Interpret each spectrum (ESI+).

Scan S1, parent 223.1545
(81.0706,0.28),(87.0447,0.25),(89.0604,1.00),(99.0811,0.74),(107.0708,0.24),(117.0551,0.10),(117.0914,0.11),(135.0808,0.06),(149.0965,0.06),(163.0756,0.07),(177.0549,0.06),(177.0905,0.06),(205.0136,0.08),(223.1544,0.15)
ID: C10H23O5+; most likely C10H22O5 as [M+H]+. No structure assigned. (p = 0.97). Eluted at 164 s.
Peak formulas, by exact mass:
- m/z 81.0706 C6H9+ loss of C4H14O5
- m/z 87.0447 C4H7O2+ loss of C6H16O3
- m/z 89.0604 C4H9O2+ loss of C6H14O3
- m/z 99.0811 C6H11O+ loss of C4H12O4
- m/z 107.0708 C4H11O3+ loss of C6H12O2
- m/z 117.0551 C5H9O3+ loss of C5H14O2
- m/z 117.0914 C6H13O2+ loss of C4H10O3
- m/z 135.0808 C9H11O+ loss of CH12O4
- m/z 223.1544 C10H23O5+ precursor
Candidates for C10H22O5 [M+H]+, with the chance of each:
- 2-ethyl-2-[2-(2-hydroxyethoxy)ethoxymethyl]propane-1,3-diol, CCC(CO)(CO)COCCOCCO, p=0.45
- other, p=0.55

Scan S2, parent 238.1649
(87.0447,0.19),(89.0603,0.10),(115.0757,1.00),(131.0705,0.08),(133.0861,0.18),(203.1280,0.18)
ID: The ion is C10H24NO5+. (p = 1.00). Eluted at 168 s.
Peak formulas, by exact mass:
- m/z 87.0447 C4H7O2+ loss of C6H17NO3
- m/z 89.0603 C4H9O2+ loss of C6H15NO3
- m/z 115.0757 C6H11O2+ loss of C4H13NO3
- m/z 133.0861 C6H13O3+ loss of C4H11NO2
- m/z 203.1280 C10H19O4+ loss of H2O + NH3

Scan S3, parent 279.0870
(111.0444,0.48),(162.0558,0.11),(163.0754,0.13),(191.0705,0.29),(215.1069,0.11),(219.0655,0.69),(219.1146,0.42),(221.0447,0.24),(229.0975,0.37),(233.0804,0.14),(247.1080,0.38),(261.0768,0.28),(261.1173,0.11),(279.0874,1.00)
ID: The ion is C14H15O6+. (p = 0.98). Eluted at 173 s.
Peak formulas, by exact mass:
- m/z 111.0444 C6H7O2+ loss of C8H8O4
- m/z 163.0754 C10H11O2+ loss of C4H4O4
- m/z 191.0705 C11H11O3+ loss of C3H4O3
- m/z 219.0655 C12H11O4+ loss of C2H4O2
- m/z 221.0447 C11H9O5+ loss of C3H6O
- m/z 233.0804 C13H13O4+ loss of CH2O2
- m/z 261.0768 C14H13O5+ loss of H2O
- m/z 279.0874 C14H15O6+ precursor

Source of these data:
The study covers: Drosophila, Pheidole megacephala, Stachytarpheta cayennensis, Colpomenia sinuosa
Acquired on: Q Exactive
Preparation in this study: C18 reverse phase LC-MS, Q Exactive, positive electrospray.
Latitude and longitude as deposited: 21.59 N, 157.96 W
Extract: methanol (100%)
Method: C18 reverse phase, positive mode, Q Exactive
Material: seawater dissolved organic matter
Title: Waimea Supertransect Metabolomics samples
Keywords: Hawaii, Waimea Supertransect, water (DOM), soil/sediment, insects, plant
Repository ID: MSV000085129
